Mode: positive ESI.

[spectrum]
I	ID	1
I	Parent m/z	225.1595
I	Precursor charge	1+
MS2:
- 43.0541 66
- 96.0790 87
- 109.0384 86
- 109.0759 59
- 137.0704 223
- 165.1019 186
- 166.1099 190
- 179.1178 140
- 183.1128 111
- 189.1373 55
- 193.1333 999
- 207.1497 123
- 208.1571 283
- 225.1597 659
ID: Ion formula C12H21N2O2+; adduct and structure open. Likely class: Diazines. (p = 1.00). It comes off at 8.6 min.
Assigned peaks: 225.1597 C12H21N2O2+ precursor | 208.1571 C12H20N2O+• | 207.1497 C12H19N2O+ (loss of H2O) | 193.1333 C11H17N2O+ (loss of CH4O) | 189.1373 C12H17N2+ (loss of 2 H2O) | 183.1128 C9H15N2O2+ (loss of C3H6) | 179.1178 C10H15N2O+ (loss of C2H6O) | 166.1099 C9H14N2O+• | 165.1019 C9H13N2O+ (loss of C3H8O) | 137.0704 C7H9N2O+ (loss of C5H12O) | 109.0759 C6H9N2+ | 43.0541 C3H7+

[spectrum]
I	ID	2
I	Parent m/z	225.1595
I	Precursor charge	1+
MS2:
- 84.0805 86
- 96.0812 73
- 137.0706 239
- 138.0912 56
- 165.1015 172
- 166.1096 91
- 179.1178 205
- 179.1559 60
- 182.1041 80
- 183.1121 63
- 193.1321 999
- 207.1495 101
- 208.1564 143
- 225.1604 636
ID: Ion formula C12H21N2O2+; adduct and structure open. (p = 1.00). It comes off at 8.7 min.
Assigned peaks: 225.1604 C12H21N2O2+ precursor | 208.1564 C12H20N2O+• | 207.1495 C12H19N2O+ (loss of H2O) | 193.1321 C11H17N2O+ (loss of CH4O) | 183.1121 C9H15N2O2+ (loss of C3H6) | 179.1178 C10H15N2O+ (loss of C2H6O) | 165.1015 C9H13N2O+ (loss of C3H8O) | 138.0912 C8H12NO+ (loss of C4H9NO) | 137.0706 C7H9N2O+ (loss of C5H12O) | 96.0812 C6H10N+ | 84.0805 C5H10N+

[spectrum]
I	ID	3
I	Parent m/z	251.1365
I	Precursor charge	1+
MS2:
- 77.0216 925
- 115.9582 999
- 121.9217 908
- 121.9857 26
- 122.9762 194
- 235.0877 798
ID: Unassigned. It comes off at 8.8 min.

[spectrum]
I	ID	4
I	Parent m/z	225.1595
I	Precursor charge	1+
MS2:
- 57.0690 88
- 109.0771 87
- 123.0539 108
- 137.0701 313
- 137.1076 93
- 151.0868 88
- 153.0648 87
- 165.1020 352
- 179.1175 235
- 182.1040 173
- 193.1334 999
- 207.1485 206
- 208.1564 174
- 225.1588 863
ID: Ion formula C12H21N2O2+; adduct and structure open. (p = 1.00). It comes off at 8.9 min.
Assigned peaks: 225.1588 C12H21N2O2+ precursor | 208.1564 C12H20N2O+• | 207.1485 C12H19N2O+ (loss of H2O) | 193.1334 C11H17N2O+ (loss of CH4O) | 182.1040 C9H14N2O2+• | 179.1175 C10H15N2O+ (loss of C2H6O) | 165.1020 C9H13N2O+ (loss of C3H8O) | 153.0648 C7H9N2O2+ (loss of C5H12) | 151.0868 C8H11N2O+ (loss of C4H10O) | 137.1076 C8H13N2+ (loss of C4H8O2) | 137.0701 C7H9N2O+ (loss of C5H12O) | 57.0690 C4H9+

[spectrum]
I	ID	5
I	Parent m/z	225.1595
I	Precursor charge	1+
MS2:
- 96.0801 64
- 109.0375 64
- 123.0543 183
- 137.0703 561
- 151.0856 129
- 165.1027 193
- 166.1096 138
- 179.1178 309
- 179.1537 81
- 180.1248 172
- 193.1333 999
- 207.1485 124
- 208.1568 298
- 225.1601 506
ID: Ion formula C12H21N2O2+; adduct and structure open. Likely class: Diazines. (p = 1.00). It comes off at 8.9 min.
Assigned peaks: 225.1601 C12H21N2O2+ precursor | 208.1568 C12H20N2O+• | 207.1485 C12H19N2O+ (loss of H2O) | 193.1333 C11H17N2O+ (loss of CH4O) | 180.1248 C10H16N2O+• | 179.1537 C11H19N2+ (loss of CH2O2) | 179.1178 C10H15N2O+ (loss of C2H6O) | 166.1096 C9H14N2O+• | 165.1027 C9H13N2O+ (loss of C3H8O) | 151.0856 C8H11N2O+ (loss of C4H10O) | 137.0703 C7H9N2O+ (loss of C5H12O) | 123.0543 C6H7N2O+ | 96.0801 C6H10N+

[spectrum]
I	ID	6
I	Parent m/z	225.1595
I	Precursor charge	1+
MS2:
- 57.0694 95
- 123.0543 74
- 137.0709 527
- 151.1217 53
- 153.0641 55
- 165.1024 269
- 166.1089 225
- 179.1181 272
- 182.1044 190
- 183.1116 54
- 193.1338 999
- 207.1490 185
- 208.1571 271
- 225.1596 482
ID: Ion formula C12H21N2O2+; adduct and structure open. (p = 1.00). It comes off at 8.9 min.
Assigned peaks: 225.1596 C12H21N2O2+ precursor | 208.1571 C12H20N2O+• | 207.1490 C12H19N2O+ (loss of H2O) | 193.1338 C11H17N2O+ (loss of CH4O) | 183.1116 C9H15N2O2+ (loss of C3H6) | 182.1044 C9H14N2O2+• | 179.1181 C10H15N2O+ (loss of C2H6O) | 166.1089 C9H14N2O+• | 165.1024 C9H13N2O+ (loss of C3H8O) | 151.1217 C9H15N2+ (loss of C3H6O2) | 137.0709 C7H9N2O+ (loss of C5H12O) | 123.0543 C6H7N2O+ | 57.0694 C4H9+

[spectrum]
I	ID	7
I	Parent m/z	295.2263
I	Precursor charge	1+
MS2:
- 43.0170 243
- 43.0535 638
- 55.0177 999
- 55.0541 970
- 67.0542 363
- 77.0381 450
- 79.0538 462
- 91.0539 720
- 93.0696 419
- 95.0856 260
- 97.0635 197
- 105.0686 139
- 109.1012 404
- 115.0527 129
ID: Ion formula C18H31O3+; adduct and structure open. (p = 1.00). It comes off at 9.0 min.
Assigned peaks: 109.1012 C8H13+ | 95.0856 C7H11+ | 93.0696 C7H9+ | 91.0539 C7H7+ | 79.0538 C6H7+ | 77.0381 C6H5+ | 67.0542 C5H7+ | 55.0541 C4H7+ | 55.0177 C3H3O+ | 43.0535 C3H7+ | 43.0170 C2H3O+

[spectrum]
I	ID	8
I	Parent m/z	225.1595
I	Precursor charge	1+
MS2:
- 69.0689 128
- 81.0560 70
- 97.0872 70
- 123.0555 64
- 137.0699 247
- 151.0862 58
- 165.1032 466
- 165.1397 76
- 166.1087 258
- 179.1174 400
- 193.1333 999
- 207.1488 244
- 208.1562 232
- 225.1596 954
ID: Ion formula C12H21N2O2+; adduct and structure open. Likely class: Diazines. (p = 1.00). It comes off at 9.0 min.
Assigned peaks: 225.1596 C12H21N2O2+ precursor | 208.1562 C12H20N2O+• | 207.1488 C12H19N2O+ (loss of H2O) | 193.1333 C11H17N2O+ (loss of CH4O) | 179.1174 C10H15N2O+ (loss of C2H6O) | 166.1087 C9H14N2O+• | 151.0862 C8H11N2O+ (loss of C4H10O) | 137.0699 C7H9N2O+ (loss of C5H12O) | 123.0555 C6H7N2O+ | 69.0689 C5H9+

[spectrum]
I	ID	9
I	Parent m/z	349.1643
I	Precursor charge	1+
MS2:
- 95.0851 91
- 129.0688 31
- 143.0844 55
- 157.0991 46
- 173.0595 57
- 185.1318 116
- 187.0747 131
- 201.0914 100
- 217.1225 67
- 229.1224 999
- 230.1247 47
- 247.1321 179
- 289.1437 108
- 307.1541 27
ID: Ion C19H25O6+, likely [M+H]+ of C19H24O6; structure open. (p = 0.96). It comes off at 9.0 min.
Assigned peaks: 289.1437 C17H21O4+ (loss of C2H4O2) | 247.1321 C15H19O3+ | 229.1224 C15H17O2+ | 217.1225 C14H17O2+ | 201.0914 C13H13O2+ | 187.0747 C12H11O2+ | 185.1318 C14H17+ | 173.0595 C11H9O2+ | 143.0844 C11H11+ | 95.0851 C7H11+

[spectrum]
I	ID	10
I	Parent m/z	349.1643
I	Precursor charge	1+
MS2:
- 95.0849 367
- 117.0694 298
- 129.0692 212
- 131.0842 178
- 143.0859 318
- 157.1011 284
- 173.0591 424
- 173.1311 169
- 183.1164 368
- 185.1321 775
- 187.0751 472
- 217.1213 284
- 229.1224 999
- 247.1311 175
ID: Ion formula C19H25O6+; adduct and structure open. (p = 1.00). It comes off at 9.0 min.
Assigned peaks: 247.1311 C15H19O3+ | 229.1224 C15H17O2+ | 217.1213 C14H17O2+ | 187.0751 C12H11O2+ | 185.1321 C14H17+ | 183.1164 C14H15+ | 173.0591 C11H9O2+ | 157.1011 C12H13+ | 143.0859 C11H11+ | 129.0692 C10H9+ | 117.0694 C9H9+ | 95.0849 C7H11+

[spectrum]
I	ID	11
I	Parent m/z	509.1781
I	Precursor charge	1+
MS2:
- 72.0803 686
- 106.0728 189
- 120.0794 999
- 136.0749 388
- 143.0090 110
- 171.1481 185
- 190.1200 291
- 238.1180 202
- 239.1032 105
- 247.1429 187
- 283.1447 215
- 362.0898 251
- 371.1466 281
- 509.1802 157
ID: Not annotated. It comes off at 9.0 min.

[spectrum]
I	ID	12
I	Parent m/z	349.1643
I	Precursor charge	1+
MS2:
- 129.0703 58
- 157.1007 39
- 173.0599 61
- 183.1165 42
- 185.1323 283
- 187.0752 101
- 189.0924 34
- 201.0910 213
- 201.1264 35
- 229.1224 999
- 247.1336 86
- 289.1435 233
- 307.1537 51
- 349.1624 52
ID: Ion C19H25O6+, likely [M+H]+ of C19H24O6; structure open. (p = 0.97). It comes off at 9.0 min.
Assigned peaks: 349.1624 C19H25O6+ precursor | 307.1537 C17H23O5+ (loss of C2H2O) | 289.1435 C17H21O4+ (loss of C2H4O2) | 247.1336 C15H19O3+ | 229.1224 C15H17O2+ | 201.0910 C13H13O2+ | 187.0752 C12H11O2+ | 185.1323 C14H17+ | 183.1165 C14H15+ | 173.0599 C11H9O2+ | 129.0703 C10H9+

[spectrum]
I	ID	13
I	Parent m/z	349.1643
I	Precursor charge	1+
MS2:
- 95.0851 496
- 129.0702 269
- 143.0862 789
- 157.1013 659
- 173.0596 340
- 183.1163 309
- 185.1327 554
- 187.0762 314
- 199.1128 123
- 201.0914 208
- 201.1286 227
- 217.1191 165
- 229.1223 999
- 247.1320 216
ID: Ion formula C19H25O6+; adduct and structure open. (p = 1.00). It comes off at 9.0 min.
Assigned peaks: 247.1320 C15H19O3+ | 229.1223 C15H17O2+ | 201.0914 C13H13O2+ | 185.1327 C14H17+ | 183.1163 C14H15+ | 173.0596 C11H9O2+ | 157.1013 C12H13+ | 143.0862 C11H11+ | 129.0702 C10H9+ | 95.0851 C7H11+

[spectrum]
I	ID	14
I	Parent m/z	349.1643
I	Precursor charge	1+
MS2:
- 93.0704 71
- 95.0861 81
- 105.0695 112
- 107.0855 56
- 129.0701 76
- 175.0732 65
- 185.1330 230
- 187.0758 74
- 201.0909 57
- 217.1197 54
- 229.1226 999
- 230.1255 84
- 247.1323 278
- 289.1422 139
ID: Ion C19H25O6+, likely [M+H]+ of C19H24O6; structure open. (p = 0.95). It comes off at 9.1 min.
Assigned peaks: 289.1422 C17H21O4+ (loss of C2H4O2) | 247.1323 C15H19O3+ | 229.1226 C15H17O2+ | 201.0909 C13H13O2+ | 187.0758 C12H11O2+ | 185.1330 C14H17+ | 129.0701 C10H9+ | 107.0855 C8H11+ | 105.0695 C8H9+ | 95.0861 C7H11+ | 93.0704 C7H9+

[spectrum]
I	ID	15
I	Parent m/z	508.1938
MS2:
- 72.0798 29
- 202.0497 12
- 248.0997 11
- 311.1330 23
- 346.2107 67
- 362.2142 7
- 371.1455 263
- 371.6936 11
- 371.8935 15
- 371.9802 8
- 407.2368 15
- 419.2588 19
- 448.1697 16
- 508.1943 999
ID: Unknown. It comes off at 9.1 min.

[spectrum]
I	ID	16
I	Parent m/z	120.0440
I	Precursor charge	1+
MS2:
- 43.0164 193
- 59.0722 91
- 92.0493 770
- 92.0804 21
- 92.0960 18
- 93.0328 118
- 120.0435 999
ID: Ion C7H6NO+, likely [M+H]+ of C7H5NO; structure open. (p = 0.99). It comes off at 9.1 min.
Assigned peaks: 120.0435 C7H6NO+ precursor | 93.0328 C6H5O+ (loss of HCN) | 92.0493 C6H6N+ (loss of CO)
Structure candidates for C7H5NO [M+H]+, most likely first: Anthranil, c1ccc2nocc2c1 0.44 | 2-Hydroxybenzonitrile, N#Cc1ccccc1O 0.13 | 4-Hydroxybenzonitrile, N#Cc1ccc(O)cc1 0.05 | not listed 0.38

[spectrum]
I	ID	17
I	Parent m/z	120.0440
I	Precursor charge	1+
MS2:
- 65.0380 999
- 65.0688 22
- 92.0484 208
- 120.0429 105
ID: Ion C7H6NO+, likely [M+H]+ of C7H5NO; structure open. (p = 0.98). It comes off at 9.1 min.
Assigned peaks: 120.0429 C7H6NO+ precursor | 92.0484 C6H6N+ (loss of CO) | 65.0380 C5H5+ (loss of C2HNO)
Structure candidates for C7H5NO [M+H]+, most likely first: Benzoxazole, c1ccc2ocnc2c1 0.30 | 2-Hydroxybenzonitrile, N#Cc1ccccc1O 0.14 | Benzisoxazole, c1ccc2oncc2c1 0.11 | not listed 0.45

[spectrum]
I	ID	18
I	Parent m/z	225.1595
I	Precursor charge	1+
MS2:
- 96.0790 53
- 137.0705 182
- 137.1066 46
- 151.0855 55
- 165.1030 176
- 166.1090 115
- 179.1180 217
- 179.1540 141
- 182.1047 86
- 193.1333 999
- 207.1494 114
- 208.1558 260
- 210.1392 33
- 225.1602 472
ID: Ion formula C12H21N2O2+; adduct and structure open. Likely class: Diazines. (p = 1.00). It comes off at 9.2 min.
Assigned peaks: 225.1602 C12H21N2O2+ precursor | 208.1558 C12H20N2O+• | 207.1494 C12H19N2O+ (loss of H2O) | 193.1333 C11H17N2O+ (loss of CH4O) | 179.1540 C11H19N2+ (loss of CH2O2) | 179.1180 C10H15N2O+ (loss of C2H6O) | 166.1090 C9H14N2O+• | 151.0855 C8H11N2O+ (loss of C4H10O) | 137.1066 C8H13N2+ (loss of C4H8O2) | 137.0705 C7H9N2O+ (loss of C5H12O)

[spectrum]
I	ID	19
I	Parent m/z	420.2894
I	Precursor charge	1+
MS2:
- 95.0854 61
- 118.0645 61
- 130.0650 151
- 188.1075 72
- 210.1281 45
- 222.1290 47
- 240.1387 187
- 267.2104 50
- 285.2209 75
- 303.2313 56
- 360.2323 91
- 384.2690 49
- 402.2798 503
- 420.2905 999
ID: Ion formula C28H38NO2+; adduct and structure open. (p = 0.99). It comes off at 9.2 min.
Assigned peaks: 420.2905 C28H38NO2+ precursor | 402.2798 C28H36NO+ (loss of H2O) | 384.2690 C28H34N+ (loss of 2 H2O) | 360.2323 C25H30NO+ (loss of C3H8O) | 303.2313 C20H31O2+ | 285.2209 C20H29O+ | 267.2104 C20H27+ | 240.1387 C16H18NO+ | 210.1281 C15H16N+ | 188.1075 C12H14NO+ | 130.0650 C9H8N+ | 118.0645 C8H8N+ | 95.0854 C7H11+

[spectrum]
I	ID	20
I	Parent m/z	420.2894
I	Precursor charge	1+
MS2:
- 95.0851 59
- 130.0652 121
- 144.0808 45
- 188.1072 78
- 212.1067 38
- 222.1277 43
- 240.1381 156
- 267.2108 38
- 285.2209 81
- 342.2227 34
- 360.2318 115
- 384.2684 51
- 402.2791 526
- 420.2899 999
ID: Ion formula C28H38NO2+; adduct and structure open. (p = 0.99). It comes off at 9.2 min.
Assigned peaks: 420.2899 C28H38NO2+ precursor | 402.2791 C28H36NO+ (loss of H2O) | 384.2684 C28H34N+ (loss of 2 H2O) | 360.2318 C25H30NO+ (loss of C3H8O) | 342.2227 C25H28N+ (loss of C3H10O2) | 285.2209 C20H29O+ | 267.2108 C20H27+ | 240.1381 C16H18NO+ | 222.1277 C16H16N+ | 212.1067 C14H14NO+ | 188.1072 C12H14NO+ | 144.0808 C10H10N+ | 130.0652 C9H8N+ | 95.0851 C7H11+

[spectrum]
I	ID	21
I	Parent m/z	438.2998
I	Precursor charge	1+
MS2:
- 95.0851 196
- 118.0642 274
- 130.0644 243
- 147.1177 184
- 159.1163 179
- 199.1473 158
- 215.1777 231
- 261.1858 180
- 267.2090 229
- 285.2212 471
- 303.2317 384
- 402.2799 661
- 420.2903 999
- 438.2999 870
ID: Ion C28H40NO3+, likely [M+H]+ of C28H39NO3; structure open. (p = 0.92). It comes off at 9.2 min.
Assigned peaks: 438.2999 C28H40NO3+ precursor | 420.2903 C28H38NO2+ (loss of H2O) | 402.2799 C28H36NO+ (loss of 2 H2O) | 303.2317 C20H31O2+ | 285.2212 C20H29O+ | 267.2090 C20H27+ | 261.1858 C17H25O2+ | 199.1473 C15H19+ | 159.1163 C12H15+ | 130.0644 C9H8N+ | 118.0642 C8H8N+ | 95.0851 C7H11+

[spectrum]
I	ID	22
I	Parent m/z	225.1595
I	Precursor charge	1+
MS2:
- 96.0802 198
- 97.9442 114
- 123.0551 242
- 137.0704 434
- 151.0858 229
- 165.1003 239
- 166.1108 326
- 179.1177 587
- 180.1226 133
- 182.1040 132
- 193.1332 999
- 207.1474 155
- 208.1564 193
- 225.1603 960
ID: Ion formula C12H21N2O2+; adduct and structure open. (p = 1.00). It comes off at 9.2 min.
Assigned peaks: 225.1603 C12H21N2O2+ precursor | 208.1564 C12H20N2O+• | 193.1332 C11H17N2O+ (loss of CH4O) | 182.1040 C9H14N2O2+• | 179.1177 C10H15N2O+ (loss of C2H6O) | 151.0858 C8H11N2O+ (loss of C4H10O) | 137.0704 C7H9N2O+ (loss of C5H12O) | 123.0551 C6H7N2O+ | 96.0802 C6H10N+

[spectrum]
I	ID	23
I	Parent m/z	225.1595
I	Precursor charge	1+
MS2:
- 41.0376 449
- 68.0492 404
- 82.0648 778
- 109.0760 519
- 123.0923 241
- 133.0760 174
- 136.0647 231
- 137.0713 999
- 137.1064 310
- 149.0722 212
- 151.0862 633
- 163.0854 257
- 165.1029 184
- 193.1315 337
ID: Ion formula C12H21N2O2+; adduct and structure open. (p = 0.97). It comes off at 9.2 min.
Assigned peaks: 163.0854 C9H11N2O+ (loss of C3H10O) | 151.0862 C8H11N2O+ (loss of C4H10O) | 137.1064 C8H13N2+ (loss of C4H8O2) | 137.0713 C7H9N2O+ (loss of C5H12O) | 123.0923 C7H11N2+ | 109.0760 C6H9N2+ | 82.0648 C5H8N+ | 68.0492 C4H6N+ | 41.0376 C3H5+
Structure candidates for C12H20N2O2 [M+H]+, most likely first: Aspergillic acid, CCC(C)c1cnc(CC(C)C)c(=O)n1O 0.25 | Deoxyneo-beta-hydroxyaspergillic acid, CC(C)Cc1ncc(CC(C)(C)O)[nH]c1=O 0.04 | not listed 0.71

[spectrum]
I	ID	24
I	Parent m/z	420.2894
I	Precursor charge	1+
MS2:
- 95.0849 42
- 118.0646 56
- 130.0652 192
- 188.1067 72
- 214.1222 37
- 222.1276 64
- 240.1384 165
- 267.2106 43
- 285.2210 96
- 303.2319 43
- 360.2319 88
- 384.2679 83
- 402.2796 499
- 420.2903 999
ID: Ion formula C28H38NO2+; adduct and structure open. (p = 0.99). It comes off at 9.2 min.
Assigned peaks: 420.2903 C28H38NO2+ precursor | 402.2796 C28H36NO+ (loss of H2O) | 384.2679 C28H34N+ (loss of 2 H2O) | 360.2319 C25H30NO+ (loss of C3H8O) | 303.2319 C20H31O2+ | 285.2210 C20H29O+ | 267.2106 C20H27+ | 240.1384 C16H18NO+ | 222.1276 C16H16N+ | 214.1222 C14H16NO+ | 188.1067 C12H14NO+ | 130.0652 C9H8N+ | 118.0646 C8H8N+ | 95.0849 C7H11+

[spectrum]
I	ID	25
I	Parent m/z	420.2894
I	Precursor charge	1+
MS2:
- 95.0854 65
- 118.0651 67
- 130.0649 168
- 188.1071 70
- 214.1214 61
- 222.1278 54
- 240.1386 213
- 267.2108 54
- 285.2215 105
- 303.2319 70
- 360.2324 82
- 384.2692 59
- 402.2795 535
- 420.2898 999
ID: Ion formula C28H38NO2+; adduct and structure open. (p = 0.99). It comes off at 9.2 min.
Assigned peaks: 420.2898 C28H38NO2+ precursor | 402.2795 C28H36NO+ (loss of H2O) | 384.2692 C28H34N+ (loss of 2 H2O) | 360.2324 C25H30NO+ (loss of C3H8O) | 303.2319 C20H31O2+ | 285.2215 C20H29O+ | 267.2108 C20H27+ | 240.1386 C16H18NO+ | 222.1278 C16H16N+ | 214.1214 C14H16NO+ | 188.1071 C12H14NO+ | 130.0649 C9H8N+ | 118.0651 C8H8N+ | 95.0854 C7H11+

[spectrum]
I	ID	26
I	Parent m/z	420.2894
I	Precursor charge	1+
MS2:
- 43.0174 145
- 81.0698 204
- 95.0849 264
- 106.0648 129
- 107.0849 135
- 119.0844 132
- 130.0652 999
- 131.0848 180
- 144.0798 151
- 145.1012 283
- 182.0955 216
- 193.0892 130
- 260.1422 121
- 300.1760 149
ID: Best ion formula, uncertain: C28H38NO2+. (p = 0.80) Co-elutes with scan 21, which gives this ion as a fragment: possibly formed in the source. It comes off at 9.3 min.
Assigned peaks: 260.1422 C19H18N+ | 193.0892 C14H11N+• | 182.0955 C13H12N+ | 145.1012 C11H13+ | 144.0798 C10H10N+ | 131.0848 C10H11+ | 130.0652 C9H8N+ | 119.0844 C9H11+ | 107.0849 C8H11+ | 106.0648 C7H8N+ | 95.0849 C7H11+ | 81.0698 C6H9+ | 43.0174 C2H3O+

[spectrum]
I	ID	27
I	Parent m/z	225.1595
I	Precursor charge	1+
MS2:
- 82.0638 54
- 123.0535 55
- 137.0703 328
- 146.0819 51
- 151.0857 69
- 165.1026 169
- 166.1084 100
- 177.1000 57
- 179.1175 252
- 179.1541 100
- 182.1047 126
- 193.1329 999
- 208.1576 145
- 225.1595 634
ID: Ion formula C12H21N2O2+; adduct and structure open. (p = 1.00). It comes off at 9.4 min.
Assigned peaks: 225.1595 C12H21N2O2+ precursor | 208.1576 C12H20N2O+• | 193.1329 C11H17N2O+ (loss of CH4O) | 182.1047 C9H14N2O2+• | 179.1541 C11H19N2+ (loss of CH2O2) | 179.1175 C10H15N2O+ (loss of C2H6O) | 165.1026 C9H13N2O+ (loss of C3H8O) | 151.0857 C8H11N2O+ (loss of C4H10O) | 137.0703 C7H9N2O+ (loss of C5H12O)

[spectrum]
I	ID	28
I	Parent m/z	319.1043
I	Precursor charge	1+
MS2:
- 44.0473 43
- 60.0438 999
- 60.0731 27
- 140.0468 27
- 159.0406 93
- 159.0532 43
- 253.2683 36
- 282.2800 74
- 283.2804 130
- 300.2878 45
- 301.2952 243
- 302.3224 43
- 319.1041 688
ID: Not annotated. It comes off at 9.4 min.

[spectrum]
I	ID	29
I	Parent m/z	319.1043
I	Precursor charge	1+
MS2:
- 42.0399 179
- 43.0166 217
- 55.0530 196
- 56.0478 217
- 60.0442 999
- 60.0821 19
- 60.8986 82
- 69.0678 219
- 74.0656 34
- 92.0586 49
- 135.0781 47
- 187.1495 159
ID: No confident match or formula. It comes off at 9.4 min.

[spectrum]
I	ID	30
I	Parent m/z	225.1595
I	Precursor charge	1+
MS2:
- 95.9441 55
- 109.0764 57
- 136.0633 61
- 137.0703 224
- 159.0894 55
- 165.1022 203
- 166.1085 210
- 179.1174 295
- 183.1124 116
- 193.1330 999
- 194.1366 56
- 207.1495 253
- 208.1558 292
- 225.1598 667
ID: Ion formula C12H21N2O2+; adduct and structure open. Likely class: Diazines. (p = 1.00). It comes off at 9.5 min.
Assigned peaks: 225.1598 C12H21N2O2+ precursor | 208.1558 C12H20N2O+• | 207.1495 C12H19N2O+ (loss of H2O) | 193.1330 C11H17N2O+ (loss of CH4O) | 183.1124 C9H15N2O2+ (loss of C3H6) | 179.1174 C10H15N2O+ (loss of C2H6O) | 165.1022 C9H13N2O+ (loss of C3H8O) | 137.0703 C7H9N2O+ (loss of C5H12O) | 109.0764 C6H9N2+

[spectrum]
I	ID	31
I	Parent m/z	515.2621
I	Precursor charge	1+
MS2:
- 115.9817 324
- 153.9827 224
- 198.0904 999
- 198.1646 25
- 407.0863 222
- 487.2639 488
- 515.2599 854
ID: Not annotated. It comes off at 9.5 min.

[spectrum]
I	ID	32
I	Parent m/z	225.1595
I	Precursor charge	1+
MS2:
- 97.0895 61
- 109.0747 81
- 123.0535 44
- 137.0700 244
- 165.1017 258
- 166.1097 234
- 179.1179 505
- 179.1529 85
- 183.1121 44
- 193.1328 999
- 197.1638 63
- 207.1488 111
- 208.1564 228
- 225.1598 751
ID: Ion formula C12H21N2O2+; adduct and structure open. (p = 1.00). It comes off at 9.5 min.
Assigned peaks: 225.1598 C12H21N2O2+ precursor | 208.1564 C12H20N2O+• | 207.1488 C12H19N2O+ (loss of H2O) | 197.1638 C11H21N2O+ (loss of CO) | 193.1328 C11H17N2O+ (loss of CH4O) | 183.1121 C9H15N2O2+ (loss of C3H6) | 179.1179 C10H15N2O+ (loss of C2H6O) | 166.1097 C9H14N2O+• | 165.1017 C9H13N2O+ (loss of C3H8O) | 137.0700 C7H9N2O+ (loss of C5H12O)

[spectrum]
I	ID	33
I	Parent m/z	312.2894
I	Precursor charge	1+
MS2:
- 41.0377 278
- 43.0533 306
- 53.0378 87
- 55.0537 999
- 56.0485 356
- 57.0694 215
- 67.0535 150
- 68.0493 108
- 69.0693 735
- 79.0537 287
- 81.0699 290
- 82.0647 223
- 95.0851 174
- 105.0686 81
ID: Ion C19H38NO2+, likely [M+H]+ of C19H37NO2; structure open. (p = 0.93). It comes off at 9.5 min.
Assigned peaks: 95.0851 C7H11+ | 82.0647 C5H8N+ | 81.0699 C6H9+ | 79.0537 C6H7+ | 69.0693 C5H9+ | 68.0493 C4H6N+ | 67.0535 C5H7+ | 57.0694 C4H9+ | 56.0485 C3H6N+ | 55.0537 C4H7+ | 53.0378 C4H5+ | 43.0533 C3H7+ | 41.0377 C3H5+

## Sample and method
Organism: Aspergillus section Flavi
Acquired on: Agilent Quadrupole Time-of-Flight LC/MS
Study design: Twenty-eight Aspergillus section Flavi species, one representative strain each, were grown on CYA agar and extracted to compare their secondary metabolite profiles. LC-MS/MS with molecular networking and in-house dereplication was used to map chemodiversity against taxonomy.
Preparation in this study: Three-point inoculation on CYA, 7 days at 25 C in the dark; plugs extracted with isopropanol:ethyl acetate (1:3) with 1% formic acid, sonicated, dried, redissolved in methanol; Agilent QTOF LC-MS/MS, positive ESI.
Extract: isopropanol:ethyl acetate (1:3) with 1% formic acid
Material: agar culture plugs
Medium: Czapek yeast agar (CYA)
Time: 7 days
Study: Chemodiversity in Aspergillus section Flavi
